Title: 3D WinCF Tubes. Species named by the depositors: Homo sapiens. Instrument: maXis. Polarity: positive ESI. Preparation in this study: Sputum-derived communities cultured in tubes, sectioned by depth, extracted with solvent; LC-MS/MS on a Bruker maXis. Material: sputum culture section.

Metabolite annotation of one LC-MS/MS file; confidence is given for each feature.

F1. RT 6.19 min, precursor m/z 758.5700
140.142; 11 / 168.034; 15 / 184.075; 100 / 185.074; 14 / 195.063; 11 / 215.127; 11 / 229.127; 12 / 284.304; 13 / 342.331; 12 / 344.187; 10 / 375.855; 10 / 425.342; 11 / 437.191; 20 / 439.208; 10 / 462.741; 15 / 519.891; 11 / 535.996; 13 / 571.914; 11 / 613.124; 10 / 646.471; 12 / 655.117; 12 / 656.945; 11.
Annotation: Lipid: PC 34:2 (C42H80NO8P, [M+H]+). Only the total of carbons and double bonds is known.
Peak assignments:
- 140.142: C9H18N+
- 215.127: C11H19O4+
- 344.187: C20H26NO4+

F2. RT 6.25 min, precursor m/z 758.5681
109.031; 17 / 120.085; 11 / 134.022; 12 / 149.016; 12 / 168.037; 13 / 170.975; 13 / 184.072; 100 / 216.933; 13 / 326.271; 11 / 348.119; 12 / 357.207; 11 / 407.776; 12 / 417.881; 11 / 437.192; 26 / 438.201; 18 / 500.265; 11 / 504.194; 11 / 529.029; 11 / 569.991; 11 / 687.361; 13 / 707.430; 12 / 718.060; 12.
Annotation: PC 34:2, C42H80NO8P, [M+H]+; phosphatidylcholine by its class-specific fragments. Sum composition; the individual chains are not resolved.

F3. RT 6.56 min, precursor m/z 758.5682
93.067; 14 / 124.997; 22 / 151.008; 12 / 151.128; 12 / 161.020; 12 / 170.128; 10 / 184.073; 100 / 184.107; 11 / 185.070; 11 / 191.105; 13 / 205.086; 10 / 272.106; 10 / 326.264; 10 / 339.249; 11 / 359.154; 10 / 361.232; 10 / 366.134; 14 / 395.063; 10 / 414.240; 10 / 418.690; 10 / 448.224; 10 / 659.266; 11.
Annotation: phosphatidylcholine; PC 34:2; C42H80NO8P; [M+H]+.
Peak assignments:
- 161.020: C2H10O6P+
- 191.105: C12H15O2+
- 205.086: C12H13O3+

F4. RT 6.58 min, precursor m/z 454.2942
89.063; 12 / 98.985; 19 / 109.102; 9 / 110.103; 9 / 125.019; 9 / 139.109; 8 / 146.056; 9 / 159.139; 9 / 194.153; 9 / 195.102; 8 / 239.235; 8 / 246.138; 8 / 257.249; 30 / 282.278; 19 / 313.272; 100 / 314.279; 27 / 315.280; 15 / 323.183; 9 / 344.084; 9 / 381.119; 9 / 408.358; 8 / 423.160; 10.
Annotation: Fragments are those of a lysophosphatidylethanolamine. Mass fits LPE 16:0, C21H44NO7P, as [M+H]+. Branching and the place of the chain on the backbone are not determined.
Peak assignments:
- 98.985: H4O4P+
- 109.102: C8H13+
- 194.153: C12H20NO+
- 195.102: C11H15O3+
- 239.235: C16H31O+
- 282.278: C18H36NO+
- 313.272: C19H37O3+

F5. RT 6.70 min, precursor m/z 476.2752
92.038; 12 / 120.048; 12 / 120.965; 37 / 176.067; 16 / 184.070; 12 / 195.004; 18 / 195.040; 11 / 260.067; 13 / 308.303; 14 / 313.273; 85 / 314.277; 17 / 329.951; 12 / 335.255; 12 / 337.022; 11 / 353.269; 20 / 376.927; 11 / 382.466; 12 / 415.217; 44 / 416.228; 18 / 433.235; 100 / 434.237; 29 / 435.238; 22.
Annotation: Composition C21H44NNaO7P+; not identified further. Likely class: Glycerophospholipids. Estimated probability 0.92.
Peak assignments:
- 313.273: C19H37O3+
- 335.255: C19H36NaO3+
- 433.235: C19H39NaO7P+

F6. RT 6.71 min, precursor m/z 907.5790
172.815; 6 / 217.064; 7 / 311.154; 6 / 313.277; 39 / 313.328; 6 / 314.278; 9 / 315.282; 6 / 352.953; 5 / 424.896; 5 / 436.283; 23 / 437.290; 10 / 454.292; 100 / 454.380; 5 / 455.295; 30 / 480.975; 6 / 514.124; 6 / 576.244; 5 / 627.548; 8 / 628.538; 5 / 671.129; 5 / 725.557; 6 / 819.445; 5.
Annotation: Best ion formula, uncertain: C42H89N2O14P2+. Estimated probability 0.81.

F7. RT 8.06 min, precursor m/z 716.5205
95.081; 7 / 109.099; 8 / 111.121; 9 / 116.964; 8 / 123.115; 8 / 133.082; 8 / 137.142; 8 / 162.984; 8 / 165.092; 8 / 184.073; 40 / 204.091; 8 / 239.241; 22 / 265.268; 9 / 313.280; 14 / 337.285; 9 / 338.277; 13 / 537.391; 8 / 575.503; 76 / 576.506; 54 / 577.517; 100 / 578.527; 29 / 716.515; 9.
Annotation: Composition C39H75NO8P+; not identified further. Likely class: Glycerophospholipids. Estimated probability 0.98.
Peak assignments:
- 109.099: C8H13+
- 165.092: C10H13O2+
- 537.391: C28H58O7P+
- 575.503: C37H67O4+
- 576.506: C33H71NO4P+
- 577.517: C37H69O4+
- 716.515: C39H75NO8P+ precursor

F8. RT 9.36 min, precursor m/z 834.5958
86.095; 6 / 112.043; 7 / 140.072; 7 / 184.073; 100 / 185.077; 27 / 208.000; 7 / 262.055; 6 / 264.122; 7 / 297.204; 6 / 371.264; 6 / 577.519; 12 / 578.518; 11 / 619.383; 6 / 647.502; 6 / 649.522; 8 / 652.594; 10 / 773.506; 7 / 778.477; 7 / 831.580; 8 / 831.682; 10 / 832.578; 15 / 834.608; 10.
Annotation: phosphatidylcholine; PC 40:6; C48H84NO8P; [M+H]+.
Peak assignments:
- 86.095: C5H12N+
- 208.000: C5H7NO6P+
- 264.122: C14H18NO4+
- 297.204: C17H29O4+
- 577.519: C37H69O4+
- 647.502: C36H72O7P+
- 649.522: C43H69O4+
- 834.608: C48H85NO8P+ precursor

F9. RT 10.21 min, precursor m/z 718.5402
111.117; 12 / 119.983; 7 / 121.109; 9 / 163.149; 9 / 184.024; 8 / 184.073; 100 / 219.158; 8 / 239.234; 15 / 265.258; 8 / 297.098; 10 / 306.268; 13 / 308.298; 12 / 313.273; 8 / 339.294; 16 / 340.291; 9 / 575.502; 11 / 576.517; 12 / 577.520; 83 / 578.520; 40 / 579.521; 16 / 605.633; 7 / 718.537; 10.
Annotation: Composition C39H77NO8P+; not identified further. Likely class: Glycerophospholipids. Estimated probability 0.97.
Peak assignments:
- 111.117: C8H15+
- 119.983: C2H3NO3P+
- 184.024: C7H6NO5+
- 219.158: C11H23O4+
- 239.234: C16H31O+
- 313.273: C19H37O3+
- 575.502: C37H67O4+
- 577.520: C37H69O4+
- 718.537: C39H77NO8P+ precursor

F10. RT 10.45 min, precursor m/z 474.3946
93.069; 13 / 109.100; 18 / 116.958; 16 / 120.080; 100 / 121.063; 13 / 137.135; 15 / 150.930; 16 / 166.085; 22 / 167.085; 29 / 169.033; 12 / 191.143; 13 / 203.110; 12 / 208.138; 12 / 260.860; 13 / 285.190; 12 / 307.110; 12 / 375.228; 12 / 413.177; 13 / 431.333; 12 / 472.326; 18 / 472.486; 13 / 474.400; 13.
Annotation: Composition C30H52NO3+; not identified further. Estimated probability 0.90.
Peak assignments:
- 93.069: C7H9+
- 109.100: C8H13+
- 120.080: C8H10N+
- 121.063: C8H9O+
- 166.085: C9H12NO2+
- 167.085: C13H11+
- 191.143: C13H19O+

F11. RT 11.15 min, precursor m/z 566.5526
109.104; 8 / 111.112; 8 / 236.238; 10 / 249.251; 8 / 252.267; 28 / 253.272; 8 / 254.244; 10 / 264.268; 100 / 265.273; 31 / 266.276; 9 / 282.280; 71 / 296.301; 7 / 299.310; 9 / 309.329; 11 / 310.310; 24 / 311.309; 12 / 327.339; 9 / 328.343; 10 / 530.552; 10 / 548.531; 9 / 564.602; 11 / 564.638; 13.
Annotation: ceramide; Cer 18:1;O2/18:0; C36H71NO3; [M+H]+.
Peak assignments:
- 236.238: C16H30N+
- 252.267: C17H34N+
- 264.268: C18H34N+
- 282.280: C18H36NO+
- 310.310: C20H40NO+

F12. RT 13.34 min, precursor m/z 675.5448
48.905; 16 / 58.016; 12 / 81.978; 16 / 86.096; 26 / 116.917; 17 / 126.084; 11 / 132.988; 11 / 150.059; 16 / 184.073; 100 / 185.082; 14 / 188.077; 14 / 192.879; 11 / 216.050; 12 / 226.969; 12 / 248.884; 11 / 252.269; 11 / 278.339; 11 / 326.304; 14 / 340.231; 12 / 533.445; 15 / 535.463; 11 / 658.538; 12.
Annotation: SM 32:1;O2, C37H75N2O6P, [M+H]+; sphingomyelin by its class-specific fragments. Only the total of carbons and double bonds is known.
Peak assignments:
- 86.096: C5H12N+
- 252.269: C17H34N+
- 326.304: C20H40NO2+

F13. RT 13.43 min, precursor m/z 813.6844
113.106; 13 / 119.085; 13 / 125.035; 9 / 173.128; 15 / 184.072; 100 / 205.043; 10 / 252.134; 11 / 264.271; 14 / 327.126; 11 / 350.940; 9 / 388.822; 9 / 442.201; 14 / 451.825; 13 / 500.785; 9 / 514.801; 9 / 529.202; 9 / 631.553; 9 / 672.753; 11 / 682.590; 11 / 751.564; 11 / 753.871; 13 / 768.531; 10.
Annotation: SM 42:2;O2, C47H93N2O6P, [M+H]+; sphingomyelin by its class-specific fragments.
Peak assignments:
- 113.106: C6H13N2+
- 119.085: C9H11+
- 173.128: C8H17N2O2+
- 252.134: C10H23NO4P+
- 631.553: C36H76N2O4P+
